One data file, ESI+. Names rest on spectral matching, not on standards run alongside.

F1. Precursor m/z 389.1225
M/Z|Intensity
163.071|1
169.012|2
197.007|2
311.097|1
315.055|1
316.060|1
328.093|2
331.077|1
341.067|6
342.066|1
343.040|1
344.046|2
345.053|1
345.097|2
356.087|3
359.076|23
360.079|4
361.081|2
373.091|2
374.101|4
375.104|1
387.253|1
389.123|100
Formula C20H20O8, ion [M+H]+. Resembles 5-Demethylnobiletin (O=c1cc(-c2ccc(OC)c(OC)c2)oc2c(OC)c(OC)c(OC)c(O)c12) but not peak for peak; possibly an isomer. Retention 362 s.

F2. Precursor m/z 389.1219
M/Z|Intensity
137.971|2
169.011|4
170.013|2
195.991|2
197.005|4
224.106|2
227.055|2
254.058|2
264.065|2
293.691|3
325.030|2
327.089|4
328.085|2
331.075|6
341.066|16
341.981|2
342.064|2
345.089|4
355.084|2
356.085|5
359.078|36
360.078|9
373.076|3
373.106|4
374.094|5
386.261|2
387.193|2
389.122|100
C20H21O8+; most likely C20H20O8 as [M+H]+. No structure assigned. (p = 0.95). Retention 364 s.
Chance of each structure for C20H20O8 [M+H]+: 5-Demethylnobiletin, COc1ccc(-c2cc(=O)c3c(O)c(OC)c(OC)c(OC)c3o2)cc1OC: 0.10 | COc1ccc(-c2cc(=O)c3c(OC)c(OC)c(OC)c(O)c3o2)cc1OC: 0.06 | UNII-8YB4C23QVN, COc1ccc(-c2cc(=O)c3c(OC)c(OC)c(O)c(OC)c3o2)cc1OC: 0.06 | 4'-hydroxy-3',5,6,7,8-pentamethoxyflavone, COc1cc(-c2cc(=O)c3c(OC)c(OC)c(OC)c(OC)c3o2)ccc1O: 0.03 | something else: 0.75

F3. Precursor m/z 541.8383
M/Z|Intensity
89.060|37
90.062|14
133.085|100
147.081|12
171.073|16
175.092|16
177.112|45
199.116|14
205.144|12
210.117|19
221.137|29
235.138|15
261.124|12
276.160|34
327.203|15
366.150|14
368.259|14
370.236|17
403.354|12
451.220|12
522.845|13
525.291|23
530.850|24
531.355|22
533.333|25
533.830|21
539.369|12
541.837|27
Unknown. Retention 411 s.

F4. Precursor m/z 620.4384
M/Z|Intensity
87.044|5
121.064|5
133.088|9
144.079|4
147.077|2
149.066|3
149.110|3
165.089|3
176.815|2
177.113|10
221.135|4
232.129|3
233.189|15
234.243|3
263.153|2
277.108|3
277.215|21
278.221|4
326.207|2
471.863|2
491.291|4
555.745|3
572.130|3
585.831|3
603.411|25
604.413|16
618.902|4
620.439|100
The ion is C32H62NO10+. (p = 0.99). Retention 449 s.

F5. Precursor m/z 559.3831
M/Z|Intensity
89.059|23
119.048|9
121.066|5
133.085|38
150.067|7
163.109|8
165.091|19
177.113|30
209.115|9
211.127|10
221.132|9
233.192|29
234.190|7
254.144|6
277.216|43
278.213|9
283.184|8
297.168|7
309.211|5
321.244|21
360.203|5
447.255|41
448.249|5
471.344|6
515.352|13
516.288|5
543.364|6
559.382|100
C30H55O9+; most likely C30H54O9 as [M+H]+. No structure assigned. (p = 0.91). Retention 457 s.
Chance of each structure for C30H54O9 [M+H]+: Anapoe-X-114, CC(C)(C)CC(C)(C)c1ccc(OCCOCCOCCOCCOCCOCCOCCOCCO)cc1: 0.46 | something else: 0.54

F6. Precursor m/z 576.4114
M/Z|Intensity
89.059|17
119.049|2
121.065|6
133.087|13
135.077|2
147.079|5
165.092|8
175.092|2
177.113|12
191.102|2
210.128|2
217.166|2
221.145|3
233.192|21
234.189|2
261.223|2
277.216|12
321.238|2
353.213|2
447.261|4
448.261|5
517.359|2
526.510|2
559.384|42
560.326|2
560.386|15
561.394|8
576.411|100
The ion is C30H58NO9+. (p = 1.00). Retention 485 s.

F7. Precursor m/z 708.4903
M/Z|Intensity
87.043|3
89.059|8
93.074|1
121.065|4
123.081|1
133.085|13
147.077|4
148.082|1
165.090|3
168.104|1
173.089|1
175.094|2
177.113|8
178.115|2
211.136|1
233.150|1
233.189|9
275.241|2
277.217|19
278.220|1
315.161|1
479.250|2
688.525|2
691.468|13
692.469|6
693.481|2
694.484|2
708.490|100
C36H70NO12+; most likely C36H66O12 as [M+NH4]+. No structure assigned. (p = 0.92). Retention 486 s.
Chance of each structure for C36H66O12 [M+NH4]+: Octoxynol-11, CC(C)(C)CC(C)(C)c1ccc(OCCOCCOCCOCCOCCOCCOCCOCCOCCOCCOCCO)cc1: 0.51 | CCCCCCCCc1ccc(OCCOCCOCCOCCOCCOCCOCCOCCOCCOCCOCCO)cc1: 0.11 | something else: 0.38

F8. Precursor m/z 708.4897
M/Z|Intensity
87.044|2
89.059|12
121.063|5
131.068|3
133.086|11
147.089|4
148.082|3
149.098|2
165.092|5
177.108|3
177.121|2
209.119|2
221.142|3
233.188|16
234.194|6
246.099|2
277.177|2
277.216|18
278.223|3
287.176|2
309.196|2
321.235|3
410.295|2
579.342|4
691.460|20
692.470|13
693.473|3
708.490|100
The ion is C36H70NO12+. (p = 0.98). Retention 487 s.

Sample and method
Species: Citrus sinensis
Instrument: maXis 4G
Study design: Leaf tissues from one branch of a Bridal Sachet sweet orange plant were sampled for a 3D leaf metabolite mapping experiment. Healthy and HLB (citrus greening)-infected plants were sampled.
Material: leaf
Extract: ethanol (100%)
Dataset: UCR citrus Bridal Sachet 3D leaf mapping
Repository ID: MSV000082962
